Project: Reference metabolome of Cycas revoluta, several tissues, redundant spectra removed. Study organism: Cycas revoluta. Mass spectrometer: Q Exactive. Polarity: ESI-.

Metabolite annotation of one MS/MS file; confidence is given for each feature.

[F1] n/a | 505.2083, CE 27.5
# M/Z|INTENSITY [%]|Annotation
59.0137|11|C2H3O2-
61.9884|2|
71.0138|5|C3H3O2-
119.0506|4|C8H7O-
151.0036|3|
159.0446|2|
163.0765|6|C10H11O2-
173.0608|2|
174.0686|98|C11H10O2-•
175.0765|46|C11H11O2-
177.0558|51|C10H9O3-
189.0926|5|C12H13O2-
191.0716|16|C11H11O3-
209.1184|12|C12H17O3-
282.0901|2|
297.1133|5|C18H17O4-
328.1320|5|
343.1553|100|C20H23O5-
What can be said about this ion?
Likely formula C26H34O10 ([M-H]-, ion C26H33O10-). (p = 0.98)

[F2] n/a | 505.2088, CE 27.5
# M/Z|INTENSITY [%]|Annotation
59.0139|7|C2H3O2-
121.0298|4|
134.0374|13|C8H6O2-•
151.0038|5|
151.0403|7|C8H7O3-
162.0320|4|
173.0606|9|C11H9O2-
179.0353|8|C9H7O4-
180.0428|4|
191.0714|5|C11H11O3-
192.0795|5|
193.0509|12|C10H9O4-
205.0512|7|C11H9O4-
206.0581|5|
224.0690|16|C11H12O5-•
271.0616|6|C15H11O5-
343.1192|9|C19H19O6-
343.1554|100|C20H23O5-
Identity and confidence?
Likely formula C26H34O10 ([M-H]-, ion C26H33O10-). (p = 0.94)

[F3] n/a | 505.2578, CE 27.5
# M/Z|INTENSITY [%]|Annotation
59.0138|2|
78.9590|30|O3P-
96.9693|3|
152.9959|55|C3H6O5P-
171.0062|1|
227.0322|5|C6H12O7P-
245.0428|1|
277.2174|100|C18H29O2-
505.2577|58|precursor
Best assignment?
Level 3: LPG 18:3 | C24H43O9P | [M-H]-.

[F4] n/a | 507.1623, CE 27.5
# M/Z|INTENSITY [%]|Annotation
59.0138|4|C2H3O2-
124.0767|9|C7H10NO-
132.0455|39|C8H6NO-
133.0533|25|C8H7NO-•
134.0612|7|C8H8NO-
165.0431|21|C8H7NO3-•
177.0431|5|
186.0924|4|C12H12NO-
209.0333|6|
214.1244|6|C14H16NO-
215.1189|8|C13H15N2O-
229.0978|5|C13H13N2O2-
241.0981|4|C14H13N2O2-
257.1297|29|C15H17N2O2-
283.1089|14|C16H15N2O3-
301.1198|14|C16H17N2O4-
345.1095|100|C17H17N2O6-
507.1632|9|precursor
What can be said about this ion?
Likely formula C23H28N2O11 ([M-H]-, ion C23H27N2O11-). (p = 0.96)

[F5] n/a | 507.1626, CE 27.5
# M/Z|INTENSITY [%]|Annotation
59.0139|7|C2H3O2-
106.0662|4|C7H8N-
122.0611|4|C7H8NO-
124.0768|10|C7H10NO-
132.0455|42|C8H6NO-
133.0534|25|C8H7NO-•
134.0614|9|C8H8NO-
165.0432|25|C8H7NO3-•
177.0432|5|
209.0333|7|
214.1239|7|C14H16NO-
215.1192|9|C13H15N2O-
241.0981|5|C14H13N2O2-
257.1297|28|C15H17N2O2-
283.1089|12|C16H15N2O3-
301.1197|15|C16H17N2O4-
345.1096|100|C17H17N2O6-
507.1625|10|precursor
Annotation?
Likely formula C23H28N2O11 ([M-H]-, ion C23H27N2O11-). (p = 0.95)

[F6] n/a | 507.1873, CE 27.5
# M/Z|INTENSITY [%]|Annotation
59.0139|22|C2H3O2-
71.0138|11|C3H3O2-
85.0296|4|C4H5O2-
89.0243|6|C3H5O3-
101.0244|6|C4H5O3-
135.0451|11|C8H7O2-
148.0530|3|
149.0612|4|C9H9O2-
161.0608|3|C10H9O2-
162.0689|3|
180.0791|12|C10H12O3-•
297.1129|3|C18H17O4-
315.1242|33|C18H19O5-
327.1236|11|C19H19O5-
345.1343|11|C19H21O6-
477.1766|21|C24H29O10- (loss of CH2O)
489.1772|12|C25H29O10- (loss of H2O)
507.1874|100|precursor
Identity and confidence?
Likely formula C25H32O11 ([M-H]-, ion C25H31O11-). (p = 1.00)

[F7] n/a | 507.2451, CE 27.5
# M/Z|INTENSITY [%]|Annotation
59.0138|13|C2H3O2-
71.0137|2|
85.0294|1|
89.0244|3|
101.0244|4|
113.0245|2|
161.0457|1|
183.1390|9|C11H19O2-
193.1234|2|
211.1342|100|C12H19O3-
253.0930|10|C9H17O8-
447.2235|4|C21H35O10- (loss of C2H4O2)
Annotation?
Ion formula C23H39O12-; adduct and structure open. (p = 0.99)

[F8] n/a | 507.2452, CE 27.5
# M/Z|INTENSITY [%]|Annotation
59.0138|12|C2H3O2-
71.0138|2|
89.0246|1|
101.0244|4|C4H5O3-
113.0248|1|
161.0458|1|
167.1440|1|
183.1389|10|C11H19O2-
193.1232|2|
211.1342|100|C12H19O3-
253.0932|10|C9H17O8-
447.2236|5|C21H35O10- (loss of C2H4O2)
What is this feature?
Ion formula C23H39O12-; adduct and structure open. (p = 0.99)

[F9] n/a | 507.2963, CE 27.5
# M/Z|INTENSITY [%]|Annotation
59.0140|2|
117.0347|21|C8H5O-
119.0504|19|C8H7O-
121.0293|5|C7H5O2-
126.9598|1|
145.0296|100|C9H5O2-
163.0396|11|C9H7O3-
287.2228|7|C16H31O4-
347.2587|5|C22H35O3-
415.2488|12|C25H35O5- (loss of C3H8O3)
433.2616|11|C25H37O6- (loss of C3H6O2)
507.2973|34|precursor
What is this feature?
Ion formula C28H43O8-; adduct and structure open. (p = 1.00)

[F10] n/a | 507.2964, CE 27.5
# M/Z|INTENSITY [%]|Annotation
117.0345|2|
133.0295|29|C8H5O2-
134.0375|8|
135.0452|18|C8H7O2-
137.0244|5|C7H5O3-
152.9959|1|
161.0245|100|C9H5O3-
179.0352|5|C9H7O4-
271.2284|8|C16H31O3-
281.2485|2|
282.2519|2|
347.2592|8|C22H35O3-
415.2495|38|C25H35O5- (loss of C3H8O3)
433.2605|9|C25H37O6- (loss of C3H6O2)
507.2966|53|precursor
What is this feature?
Likely formula C28H44O8 ([M-H]-, ion C28H43O8-). (p = 1.00).
Chance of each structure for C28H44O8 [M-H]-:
- O=C(C=Cc1ccc(O)c(O)c1)OCCCCCCCCCCCCCCCC(=O)OCC(O)CO (in silico) (0.19)
- something else (0.81)

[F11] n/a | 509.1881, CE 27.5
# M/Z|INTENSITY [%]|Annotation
59.0139|9|C2H3O2-
71.0139|8|C3H3O2-
85.0298|1|
87.0089|2|
88.9882|1|
89.0242|5|C3H5O3-
96.9602|7|
96.9695|1|
101.0244|3|
113.0247|2|
122.0373|6|
133.0145|5|C4H5O5-
149.0242|2|
150.0323|65|C8H6O3-•
153.0559|3|
165.0557|100|C9H9O3-
213.0768|5|C10H13O5-
449.1671|20|C19H29O12- (loss of C2H4O2)
Best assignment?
Ion formula C21H33O14-; adduct and structure open. (p = 0.98)

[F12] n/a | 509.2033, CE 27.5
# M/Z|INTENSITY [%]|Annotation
59.0139|4|
121.0295|2|
122.0373|6|
123.0452|4|
149.0608|9|C9H9O2-
151.0765|6|C9H11O2-
163.0402|3|
164.0477|4|
175.0763|2|
180.0427|5|
191.0711|3|
192.0796|4|
193.0867|3|
206.0593|2|
224.0696|3|
287.1290|4|
329.1398|100|C19H21O5-
491.1927|17|C25H31O10- (loss of H2O)
What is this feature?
Likely formula C25H34O11 ([M-H]-, ion C25H33O11-). (p = 0.97)

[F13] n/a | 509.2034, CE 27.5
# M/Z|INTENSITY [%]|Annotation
59.0139|48|C2H3O2-
61.9883|14|
71.0138|23|C3H3O2-
85.0297|7|C4H5O2-
89.0245|15|C3H5O3-
101.0244|15|C4H5O3-
113.0242|9|C5H5O3-
121.0295|9|C7H5O2-
135.0452|8|C8H7O2-
140.0722|8|
180.0794|8|C10H12O3-•
181.0872|9|C10H13O3-
317.1397|18|C18H21O5-
329.1390|11|C19H21O5-
347.1500|10|C19H23O6-
479.1931|12|C24H31O10- (loss of CH2O)
491.1904|9|
509.2035|100|precursor
What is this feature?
Ion formula C25H33O11-; adduct and structure open. (p = 1.00)

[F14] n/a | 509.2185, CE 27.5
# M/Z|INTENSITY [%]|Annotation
121.0294|11|C7H5O2-
135.0453|35|C8H7O2-
148.0531|6|C9H8O2-•
149.0611|6|C9H9O2-
161.0610|19|C10H9O2-
180.0795|28|C10H12O3-•
181.0871|11|C10H13O3-
192.0794|11|C11H12O3-•
193.0872|20|C11H13O3-
209.0820|7|C11H13O4-
267.0665|6|C16H11O4-
268.0738|8|C16H12O4-•
269.0817|14|C16H13O4-
283.0973|7|C17H15O4-
284.1058|9|C17H16O4-•
479.2097|13|C28H31O7- (loss of CH2O)
491.2056|8|
509.2186|100|precursor
Identity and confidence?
Likely formula C29H34O8 ([M-H]-, ion C29H33O8-). (p = 0.99)

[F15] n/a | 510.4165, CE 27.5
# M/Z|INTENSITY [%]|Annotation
130.0874|100|C6H12NO2-
150.1627|1|
160.9074|1|
303.7009|1|
335.3321|14|C23H43O-
448.4177|6|C29H54NO2- (loss of CH2O3)
466.4253|10|C29H56NO3- (loss of CO2)
510.4167|83|precursor
What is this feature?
Ion formula probably C30H56NO5-. (p = 0.85)

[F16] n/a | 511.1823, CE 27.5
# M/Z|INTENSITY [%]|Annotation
59.0139|100|C2H3O2-
71.0138|62|C3H3O2-
85.0297|19|C4H5O2-
89.0244|78|C3H5O3-
96.9603|9|
101.0245|18|C4H5O3-
113.0247|17|C5H5O3-
119.0350|21|C4H7O4-
121.0294|23|C7H5O2-
149.0243|7|C8H5O3-
179.0560|25|C6H11O6-
209.0615|15|C14H9O2-
225.0553|25|C14H9O3-
226.0636|55|C14H10O3-•
237.0548|33|
238.0634|88|C15H10O3-•
241.0875|24|C15H13O3-
253.0873|82|C16H13O3-
What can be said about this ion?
Ion formula probably C24H31O12-. (p = 0.90)

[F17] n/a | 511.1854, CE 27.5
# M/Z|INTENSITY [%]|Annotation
71.0138|10|C3H3O2-
78.9858|7|CH3O2S-
79.9573|11|
80.9652|85|HO3S-
87.0089|4|C3H3O3-
94.9808|19|CH3O3S-
101.0247|4|C4H5O3-
106.9810|4|C2H3O3S-
122.9758|10|C2H3O4S-
134.9760|6|C3H3O4S-
148.9917|8|C4H5O4S-
152.9862|9|C3H5O5S-
164.9863|13|C4H5O5S-
206.9965|4|C6H7O6S-
211.1347|5|C12H19O3-
225.0077|23|C6H9O7S-
299.0443|4|C9H15O9S-
511.1862|100|precursor
Identity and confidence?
Ion formula C21H35O12S-; adduct and structure open. (p = 0.98)

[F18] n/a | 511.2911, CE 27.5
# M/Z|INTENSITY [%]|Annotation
80.0270|2|
81.0349|1|
83.0502|6|C5H7O-
84.0217|1|
163.1125|7|C11H15O-
165.1287|4|C11H17O-
171.1029|9|C9H15O3-
209.1185|100|C12H17O3-
211.1350|3|
227.1292|5|C12H19O4-
247.1339|2|
265.1434|1|
331.2304|1|
475.2730|1|
Which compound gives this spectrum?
Likely formula C27H44O9 ([M-H]-, ion C27H43O9-). Class: Fatty Acyls. (p = 0.92)

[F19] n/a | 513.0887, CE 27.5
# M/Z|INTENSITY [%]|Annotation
59.0140|3|
96.9601|21|
99.0089|9|C4H3O3-
161.0242|10|C9H5O3-
163.0400|3|
173.0244|11|
177.0190|2|
181.0874|2|
189.0195|15|
201.0194|6|
217.0143|100|
229.0144|2|
245.0091|7|
275.0199|9|C13H7O7-
303.0135|3|
305.0300|3|
333.0255|40|C15H9O9-
335.0402|6|C15H11O9-
Annotation?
Ion formula probably C21H21O15-. (p = 0.86)

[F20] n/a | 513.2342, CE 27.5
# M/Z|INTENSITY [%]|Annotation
57.0345|100|C3H5O-
59.0138|79|C2H3O2-
71.0138|18|C3H3O2-
73.0294|7|C3H5O2-
83.0140|3|
85.0294|10|C4H5O2-
99.0451|62|C5H7O2-
101.0244|21|C4H5O3-
113.0246|6|C5H5O3-
125.0244|34|C6H5O3-
137.0972|5|C9H13O-
143.0350|3|
161.0456|11|C6H9O5-
192.1155|8|
203.0561|5|C8H11O6-
207.1393|34|C13H19O2-
411.2064|3|
513.2369|7|precursor
What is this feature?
Likely formula C25H38O11 ([M-H]-, ion C25H37O11-). (p = 0.97).
Chance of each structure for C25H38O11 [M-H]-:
- CC1=CC(=O)CC(C)(C)C1C=CC(C)OC1OC(COC(=O)CC(C)(O)CC(=O)O)C(O)C(O)C1O (in silico) (0.06)
- CC1=CC(=O)CC(C)(C)C1C=CC(C)OC1OC(CO)C(O)C(OC(=O)CC(C)(O)CC(=O)O)C1O (in silico) (0.05)
- something else (0.89)
